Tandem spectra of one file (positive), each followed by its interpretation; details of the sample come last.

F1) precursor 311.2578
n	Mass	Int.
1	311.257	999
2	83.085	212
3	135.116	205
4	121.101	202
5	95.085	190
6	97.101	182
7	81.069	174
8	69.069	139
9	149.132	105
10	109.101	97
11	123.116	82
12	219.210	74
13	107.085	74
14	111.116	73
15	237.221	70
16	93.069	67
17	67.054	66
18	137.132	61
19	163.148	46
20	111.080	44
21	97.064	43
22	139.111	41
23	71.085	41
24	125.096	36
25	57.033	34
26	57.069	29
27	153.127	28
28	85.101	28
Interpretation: Ion formula C19H35O3+; adduct and structure open. Likely class: Glycerolipids. Possibly formed in the source. RT 521 s.
Peak assignments: 311.257 = precursor; 237.221 = C16H29O+ (loss of C3H6O2); 219.210 = C16H27+ (loss of C3H8O3); 163.148 = C12H19+; 153.127 = C10H17O+; 149.132 = C11H17+; 139.111 = C9H15O+; 137.132 = C10H17+; 135.116 = C10H15+; 125.096 = C8H13O+; 123.116 = C9H15+; 121.101 = C9H13+; 111.116 = C8H15+; 111.080 = C7H11O+; 109.101 = C8H13+; 107.085 = C8H11+; 97.101 = C7H13+; 97.064 = C6H9O+; 95.085 = C7H11+; 93.069 = C7H9+; 85.101 = C6H13+; 83.085 = C6H11+; 81.069 = C6H9+; 71.085 = C5H11+; 69.069 = C5H9+; 67.054 = C5H7+; 57.069 = C4H9+; 57.033 = C3H5O+

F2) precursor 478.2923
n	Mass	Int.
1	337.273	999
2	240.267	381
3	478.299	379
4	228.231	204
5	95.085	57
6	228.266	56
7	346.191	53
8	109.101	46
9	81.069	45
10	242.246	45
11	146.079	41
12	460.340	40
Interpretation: Lipid: LPE 18:2 (C23H44NO7P, [M+H]+). Double-bond position and branching are not determined. RT 536 s.
Peak assignments: 337.273 = C21H37O3+; 240.267 = C16H34N+; 228.231 = C14H30NO+; 109.101 = C8H13+; 95.085 = C7H11+; 81.069 = C6H9+

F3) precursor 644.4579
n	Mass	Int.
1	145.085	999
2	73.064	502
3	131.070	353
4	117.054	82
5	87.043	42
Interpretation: C31H66NO12+; most likely C31H62O12 as [M+NH4]+. No structure assigned. RT 547 s.
Peak assignments: 145.085 = C7H13O3+; 131.070 = C6H11O3+; 117.054 = C5H9O3+; 87.043 = C4H7O2+; 73.064 = C4H9O+
Possible structures for C31H62O12 [M+NH4]+ (probability): 0.48 CCCCCCCCOCCOCCOCCOCCOCCOCCOCCOCCOCCOCCC(=O)OCC; 0.52 other

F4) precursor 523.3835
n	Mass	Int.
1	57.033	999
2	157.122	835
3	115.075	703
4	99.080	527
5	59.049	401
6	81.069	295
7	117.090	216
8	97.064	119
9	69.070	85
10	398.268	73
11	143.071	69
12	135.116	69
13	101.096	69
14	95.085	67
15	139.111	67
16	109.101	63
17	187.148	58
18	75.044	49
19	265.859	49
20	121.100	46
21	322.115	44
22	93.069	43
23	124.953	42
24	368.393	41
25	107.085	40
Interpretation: C27H55O9+; most likely C27H54O9 as [M+H]+. No structure assigned. Likely class: Organooxygen compounds. RT 550 s.
Peak assignments: 187.148 = C14H19+; 157.122 = C9H17O2+; 143.071 = C7H11O3+; 139.111 = C9H15O+; 135.116 = C10H15+; 121.100 = C9H13+; 117.090 = C6H13O2+; 115.075 = C6H11O2+; 109.101 = C8H13+; 107.085 = C8H11+; 101.096 = C6H13O+; 99.080 = C6H11O+; 97.064 = C6H9O+; 95.085 = C7H11+; 93.069 = C7H9+; 81.069 = C6H9+; 75.044 = C3H7O2+; 69.070 = C5H9+; 59.049 = C3H7O+; 57.033 = C3H5O+
Possible structures (probability): 0.16 PPG (9), CC(O)COC(C)COC(C)COC(C)COC(C)COC(C)COC(C)COC(C)COC(C)CO as [M+H-H2O]+; 0.14 C=CCOCC(C)OCC(C)OCC(C)OCC(C)OCC(C)OCC(C)OCC(C)OCC(C)O as [M+H]+ (in silico); 0.03 C=CCOC(C)COC(C)COC(C)COC(C)COC(C)COC(C)COC(C)COC(C)CO as [M+H]+ (in silico); 0.67 other

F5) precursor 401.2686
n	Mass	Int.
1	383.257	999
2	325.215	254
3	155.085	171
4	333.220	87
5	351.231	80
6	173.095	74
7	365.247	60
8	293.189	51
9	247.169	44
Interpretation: Ion formula C25H37O4+; adduct and structure open. RT 551 s.
Peak assignments: 383.257 = C25H35O3+ (loss of H2O); 365.247 = C25H33O2+ (loss of 2 H2O); 351.231 = C24H31O2+ (loss of CH6O2); 333.220 = C24H29O+ (loss of CH8O3); 325.215 = C22H29O2+ (loss of C3H8O2); 247.169 = C16H23O2+; 173.095 = C12H13O+; 155.085 = C12H11+

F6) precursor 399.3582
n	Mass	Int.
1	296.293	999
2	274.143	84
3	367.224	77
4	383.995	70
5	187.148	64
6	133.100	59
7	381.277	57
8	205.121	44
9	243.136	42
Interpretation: C23H47N2O3+; most likely C23H46N2O3 as [M+H]+. No structure assigned. Likely class: Carboxylic acids and derivatives. RT 555 s.
Peak assignments: 296.293 = C19H38NO+; 205.121 = C13H17O2+; 187.148 = C14H19+; 133.100 = C10H13+
Possible structures for C23H46N2O3 [M+H]+ (probability): 0.41 pendecamaine, CCCCCCCCCCCCCCCC(=O)NCCC[N+](C)(C)CC(=O)[O-]; 0.59 other

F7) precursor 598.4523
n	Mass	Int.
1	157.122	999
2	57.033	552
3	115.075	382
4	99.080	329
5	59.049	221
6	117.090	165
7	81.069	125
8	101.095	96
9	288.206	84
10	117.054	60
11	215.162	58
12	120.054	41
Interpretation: C30H64NO10+; most likely C30H60O10 as [M+NH4]+. No structure assigned. Likely class: Organooxygen compounds. RT 569 s.
Peak assignments: 215.162 = C12H23O3+; 157.122 = C9H17O2+; 117.090 = C6H13O2+; 117.054 = C5H9O3+; 115.075 = C6H11O2+; 101.095 = C6H13O+; 99.080 = C6H11O+; 81.069 = C6H9+; 59.049 = C3H7O+; 57.033 = C3H5O+
Possible structures for C30H60O10 [M+NH4]+ (probability): 0.18 C=CCOCC(C)OCC(C)OCC(C)OCC(C)OCC(C)OCC(C)OCC(C)OCC(C)OCC(C)O (in silico); 0.05 C=CCOC(C)COC(C)COC(C)COC(C)COC(C)COC(C)COC(C)COC(C)COC(C)CO (in silico); 0.77 other

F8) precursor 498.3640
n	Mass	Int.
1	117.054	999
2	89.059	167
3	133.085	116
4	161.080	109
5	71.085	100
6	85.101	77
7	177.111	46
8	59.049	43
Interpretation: C24H52NO9+; most likely C24H48O9 as [M+NH4]+. No structure assigned. RT 577 s.
Peak assignments: 177.111 = C8H17O4+; 161.080 = C7H13O4+; 133.085 = C6H13O3+; 117.054 = C5H9O3+; 89.059 = C4H9O2+; 85.101 = C6H13+; 71.085 = C5H11+; 59.049 = C3H7O+
Possible structures for C24H48O9 [M+NH4]+ (probability): 0.22 CCCCCCCCCOCCOCCOCCOCCOCCOCCOCC(=O)OC (in silico); 0.78 other

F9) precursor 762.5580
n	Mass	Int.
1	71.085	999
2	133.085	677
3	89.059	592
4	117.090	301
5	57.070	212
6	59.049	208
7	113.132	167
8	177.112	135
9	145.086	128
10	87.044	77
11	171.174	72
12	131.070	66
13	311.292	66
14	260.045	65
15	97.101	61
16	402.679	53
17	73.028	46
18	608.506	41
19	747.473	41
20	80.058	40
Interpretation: C37H80NO14+; most likely C37H76O14 as [M+NH4]+. No structure assigned. RT 578 s.
Peak assignments: 608.506 = C33H70NO8+; 311.292 = C20H39O2+; 177.112 = C8H17O4+; 171.174 = C11H23O+; 145.086 = C7H13O3+; 133.085 = C6H13O3+; 131.070 = C6H11O3+; 117.090 = C6H13O2+; 113.132 = C8H17+; 97.101 = C7H13+; 89.059 = C4H9O2+; 87.044 = C4H7O2+; 73.028 = C3H5O2+; 71.085 = C5H11+; 59.049 = C3H7O+; 57.070 = C4H9+
Possible structures for C37H76O14 [M+NH4]+ (probability): 0.19 CCCCCCCCOCC(C)OCC(C)OCC(C)OCCOCCOCCOCCOCCOCCOCCOCCOCCOCCO (in silico); 0.08 CCCCCCCCCCCOCCOCCOCCOCCOCCOCCOCCOCCOCCOCCOCCOCCOCCO; 0.73 other

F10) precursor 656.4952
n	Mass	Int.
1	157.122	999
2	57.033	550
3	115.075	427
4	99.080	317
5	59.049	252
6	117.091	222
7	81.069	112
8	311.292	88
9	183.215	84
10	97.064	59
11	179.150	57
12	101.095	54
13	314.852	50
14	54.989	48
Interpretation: C33H70NO11+; most likely C33H66O11 as [M+NH4]+. No structure assigned. RT 585 s.
Peak assignments: 311.292 = C20H39O2+; 157.122 = C9H17O2+; 117.091 = C6H13O2+; 115.075 = C6H11O2+; 101.095 = C6H13O+; 99.080 = C6H11O+; 97.064 = C6H9O+; 81.069 = C6H9+; 59.049 = C3H7O+; 57.033 = C3H5O+
Possible structures for C33H66O11 [M+NH4]+ (probability): 0.10 C=CCOCC(C)OCC(C)OCC(C)OCC(C)OCC(C)OCC(C)OCC(C)OCC(C)OCC(C)OCC(C)O (in silico); 0.08 C=CCOC(C)COC(C)COC(C)COC(C)COC(C)COC(C)COC(C)COC(C)COC(C)COC(C)CO (in silico); 0.03 CCC(C)(C)C(=O)OCC(C)OCC(C)OCC(C)OCC(C)OCC(C)OCC(C)OCC(C)OCC(C)OCC(C)O; 0.03 C=CCOCCCOCCCOCCCOCCCOCCCOCCCOCCCOCCCOCCCOCC(C)O; 0.76 other

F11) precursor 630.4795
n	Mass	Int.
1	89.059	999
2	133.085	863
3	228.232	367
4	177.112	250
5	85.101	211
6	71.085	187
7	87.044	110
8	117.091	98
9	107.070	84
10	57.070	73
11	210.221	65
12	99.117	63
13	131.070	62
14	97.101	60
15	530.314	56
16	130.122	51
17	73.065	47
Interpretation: Ion formula C31H68NO11+; adduct and structure open. Likely class: Organooxygen compounds. RT 585 s.
Peak assignments: 228.232 = C14H30NO+; 210.221 = C14H28N+; 177.112 = C8H17O4+; 133.085 = C6H13O3+; 131.070 = C6H11O3+; 117.091 = C6H13O2+; 107.070 = C4H11O3+; 99.117 = C7H15+; 97.101 = C7H13+; 89.059 = C4H9O2+; 87.044 = C4H7O2+; 85.101 = C6H13+; 73.065 = C4H9O+; 71.085 = C5H11+; 57.070 = C4H9+

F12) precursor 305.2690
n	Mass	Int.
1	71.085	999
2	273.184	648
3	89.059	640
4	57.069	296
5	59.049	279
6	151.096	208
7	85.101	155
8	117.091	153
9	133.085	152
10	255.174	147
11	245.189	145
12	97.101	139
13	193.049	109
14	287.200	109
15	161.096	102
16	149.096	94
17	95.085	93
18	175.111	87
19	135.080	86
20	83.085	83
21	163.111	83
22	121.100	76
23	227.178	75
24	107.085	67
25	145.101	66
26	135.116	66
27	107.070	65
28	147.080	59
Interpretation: C17H37O4+; most likely C17H36O4 as [M+H]+. No structure assigned. Likely class: Organooxygen compounds. RT 589 s.
Peak assignments: 151.096 = C6H15O4+; 135.116 = C10H15+; 121.100 = C9H13+; 117.091 = C6H13O2+; 107.085 = C8H11+; 107.070 = C4H11O3+; 97.101 = C7H13+; 95.085 = C7H11+; 85.101 = C6H13+; 83.085 = C6H11+; 71.085 = C5H11+; 59.049 = C3H7O+; 57.069 = C4H9+
Possible structures for C17H36O4 [M+H]+ (probability): 0.30 2-[2-(2-undecoxyethoxy)ethoxy]ethanol, CCCCCCCCCCCOCCOCCOCCO; 0.05 2-[2-[2-(8-methyldecoxy)ethoxy]ethoxy]ethanol, CCC(C)CCCCCCCOCCOCCOCCO; 0.65 other

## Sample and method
Source given for the study: environmental samples
Acquired on: LTQ Orbitrap Elite
Sample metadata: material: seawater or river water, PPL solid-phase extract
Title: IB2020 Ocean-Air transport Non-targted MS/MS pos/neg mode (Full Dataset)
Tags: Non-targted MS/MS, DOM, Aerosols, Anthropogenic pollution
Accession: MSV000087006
